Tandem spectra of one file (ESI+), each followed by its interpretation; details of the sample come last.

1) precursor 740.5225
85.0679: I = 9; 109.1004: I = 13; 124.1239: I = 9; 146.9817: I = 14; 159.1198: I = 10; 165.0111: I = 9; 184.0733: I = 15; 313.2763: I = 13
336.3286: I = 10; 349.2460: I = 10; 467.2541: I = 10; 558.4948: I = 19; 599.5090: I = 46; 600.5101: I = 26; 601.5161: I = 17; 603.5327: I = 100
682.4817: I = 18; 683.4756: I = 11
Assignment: The ion is C41H75NO8P+. Likely class: Glycerophospholipids. Estimated probability 0.98. RT 475 s.
Peak formulas, by exact mass: 109.1004 = C8H13+; 313.2763 = C22H35N+•; 467.2541 = C25H40O6P+; 600.5101 = C35H71NO4P+ (C6H4O4 lost); 603.5327 = C39H71O4+ (C2H4NO4P lost); 682.4817 = C38H69NO7P+ (C3H6O lost)

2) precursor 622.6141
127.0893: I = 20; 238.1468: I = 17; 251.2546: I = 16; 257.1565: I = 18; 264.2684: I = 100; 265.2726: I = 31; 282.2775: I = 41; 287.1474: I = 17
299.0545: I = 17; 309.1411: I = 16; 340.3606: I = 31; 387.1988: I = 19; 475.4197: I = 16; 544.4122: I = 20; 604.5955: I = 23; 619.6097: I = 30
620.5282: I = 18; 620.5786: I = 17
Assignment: [M+H]+ of Cer 18:1;O2/22:0, C40H79NO3 (rule-based lipid annotation). RT 695 s.

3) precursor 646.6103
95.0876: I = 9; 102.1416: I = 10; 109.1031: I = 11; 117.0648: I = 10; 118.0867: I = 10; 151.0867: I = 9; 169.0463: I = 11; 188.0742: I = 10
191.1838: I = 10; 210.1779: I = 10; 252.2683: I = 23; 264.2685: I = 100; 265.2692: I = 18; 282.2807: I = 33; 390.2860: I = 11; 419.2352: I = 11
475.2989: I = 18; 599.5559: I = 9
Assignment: Head-group and chain ions give ceramide: Cer 18:1;O2/24:2, C42H79NO3, [M+H]+. RT 656 s.
Peak formulas, by exact mass: 118.0867 = C5H12NO2+; 252.2683 = C17H34N+; 282.2807 = C18H36NO+

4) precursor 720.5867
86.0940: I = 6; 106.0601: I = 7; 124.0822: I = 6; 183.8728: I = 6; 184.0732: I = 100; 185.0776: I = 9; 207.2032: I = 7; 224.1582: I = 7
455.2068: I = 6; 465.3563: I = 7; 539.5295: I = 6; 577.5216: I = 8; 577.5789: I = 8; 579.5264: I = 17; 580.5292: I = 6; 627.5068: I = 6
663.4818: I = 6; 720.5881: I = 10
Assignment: Level 3: PC O-32:0 | C40H82NO7P | [M+H]+. RT 689 s.
Peak formulas, by exact mass: 577.5216 = C37H69O4+ (C3H14NO3P lost); 720.5881 = C40H83NO7P+ (precursor)

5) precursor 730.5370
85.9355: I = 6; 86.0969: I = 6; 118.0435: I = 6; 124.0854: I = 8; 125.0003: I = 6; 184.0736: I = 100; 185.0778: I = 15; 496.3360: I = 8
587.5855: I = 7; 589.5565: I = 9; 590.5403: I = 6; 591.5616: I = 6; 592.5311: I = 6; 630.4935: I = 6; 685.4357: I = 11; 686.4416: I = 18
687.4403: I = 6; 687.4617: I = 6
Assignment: [M+H]+ of PC 32:2, C40H76NO8P (rule-based lipid annotation). RT 742 s.
Peak formulas, by exact mass: 86.0969 = C5H12N+; 125.0003 = C2H6O4P+; 589.5565 = C39H73O3+ (CH4NO5P lost); 592.5311 = C37H70NO4+ (C3H7O4P lost)

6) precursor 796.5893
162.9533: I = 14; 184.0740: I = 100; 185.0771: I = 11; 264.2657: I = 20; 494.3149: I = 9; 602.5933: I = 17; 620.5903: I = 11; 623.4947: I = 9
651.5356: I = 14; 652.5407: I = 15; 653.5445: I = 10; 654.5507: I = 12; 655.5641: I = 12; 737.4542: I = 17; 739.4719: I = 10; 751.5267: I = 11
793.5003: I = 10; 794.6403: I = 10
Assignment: Level 4: C45H83NO8P+. RT 633 s.
Peak formulas, by exact mass: 655.5641 = C43H75O4+ (C2H8NO4P lost); 751.5267 = C43H76O8P+ (C2H7N lost)

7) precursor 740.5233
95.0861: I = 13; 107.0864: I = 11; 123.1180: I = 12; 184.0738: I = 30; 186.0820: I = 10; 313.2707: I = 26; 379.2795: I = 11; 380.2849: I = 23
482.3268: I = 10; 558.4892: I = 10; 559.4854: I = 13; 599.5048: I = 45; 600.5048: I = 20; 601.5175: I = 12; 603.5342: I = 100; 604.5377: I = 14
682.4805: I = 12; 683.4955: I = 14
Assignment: The ion is C41H75NO8P+. Likely class: Glycerophospholipids. Estimated probability 0.98. RT 513 s.
Peak formulas, by exact mass: 95.0861 = C7H11+; 107.0864 = C8H11+; 482.3268 = C23H49NO7P+; 558.4892 = C36H64NO3+ (C5H11O5P lost); 599.5048 = C39H67O4+ (C2H8NO4P lost); 601.5175 = C39H69O4+ (C2H6NO4P lost); 603.5342 = C39H71O4+ (C2H4NO4P lost); 682.4805 = C38H69NO7P+ (C3H6O lost)

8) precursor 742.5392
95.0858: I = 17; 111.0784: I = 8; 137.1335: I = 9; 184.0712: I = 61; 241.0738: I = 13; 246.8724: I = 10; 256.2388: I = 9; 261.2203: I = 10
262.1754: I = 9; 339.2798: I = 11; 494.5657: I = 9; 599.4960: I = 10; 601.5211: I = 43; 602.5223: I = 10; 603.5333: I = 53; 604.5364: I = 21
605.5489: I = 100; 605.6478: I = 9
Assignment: The ion is C41H77NO8P+. Likely class: Glycerophospholipids. Estimated probability 0.99. RT 644 s.
Peak formulas, by exact mass: 95.0858 = C7H11+; 137.1335 = C10H17+; 241.0738 = C14H11NO3+•; 494.5657 = C34H72N+; 601.5211 = C39H69O4+ (C2H8NO4P lost); 603.5333 = C39H71O4+ (C2H6NO4P lost); 605.5489 = C39H73O4+ (C2H4NO4P lost)

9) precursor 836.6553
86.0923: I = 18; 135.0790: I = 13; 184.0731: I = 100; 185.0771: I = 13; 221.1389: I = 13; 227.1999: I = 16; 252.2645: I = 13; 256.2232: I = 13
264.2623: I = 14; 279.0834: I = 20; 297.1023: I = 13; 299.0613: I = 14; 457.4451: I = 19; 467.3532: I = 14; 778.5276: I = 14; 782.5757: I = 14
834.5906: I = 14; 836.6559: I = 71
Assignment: Formula only (level 4): ion C49H91NO7P+; adduct uncertain. RT 750 s.
Peak formulas, by exact mass: 227.1999 = C14H27O2+; 467.3532 = C27H50NO3P+•; 836.6559 = C49H91NO7P+ (precursor)

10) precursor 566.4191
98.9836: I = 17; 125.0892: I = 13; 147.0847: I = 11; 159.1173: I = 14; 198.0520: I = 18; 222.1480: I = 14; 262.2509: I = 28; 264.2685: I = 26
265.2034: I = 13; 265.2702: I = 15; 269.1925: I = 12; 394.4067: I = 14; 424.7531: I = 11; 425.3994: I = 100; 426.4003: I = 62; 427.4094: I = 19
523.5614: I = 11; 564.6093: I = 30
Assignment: Level 3: LPE 24:0 | C29H60NO7P | [M+H]+. The spectrum gives chain length, not branching or attachment site. RT 596 s.
Peak formulas, by exact mass: 98.9836 = H4O4P+; 159.1173 = C12H15+; 198.0520 = C5H13NO5P+; 265.2034 = C16H27NO2+•; 394.4067 = C26H52NO+ (C3H9O6P lost); 425.3994 = C27H53O3+ (C2H8NO4P lost)

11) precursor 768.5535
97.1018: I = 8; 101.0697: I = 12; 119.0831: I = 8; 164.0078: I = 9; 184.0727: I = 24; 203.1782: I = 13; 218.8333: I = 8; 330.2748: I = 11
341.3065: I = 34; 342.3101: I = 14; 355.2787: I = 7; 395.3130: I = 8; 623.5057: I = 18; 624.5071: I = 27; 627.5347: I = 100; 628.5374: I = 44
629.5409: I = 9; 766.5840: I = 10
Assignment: The ion is C43H79NO8P+. Estimated probability 1.00. RT 734 s.
Peak formulas, by exact mass: 97.1018 = C7H13+; 341.3065 = C21H41O3+; 623.5057 = C41H67O4+ (C2H12NO4P lost); 627.5347 = C41H71O4+ (C2H8NO4P lost)

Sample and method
Organism listed for the study: Homo sapiens
Instrument: maXis
Study design: Co-cultures of cystic fibrosis sputum samples with fermented food samples were grown in the WinCF system. Designs include fermented foods alone, sputum alone, sputum with food, and fermented foods at varying pH.
This injection: food sample: FF6; material: fermented food
Title: CF Sputum vs. Food
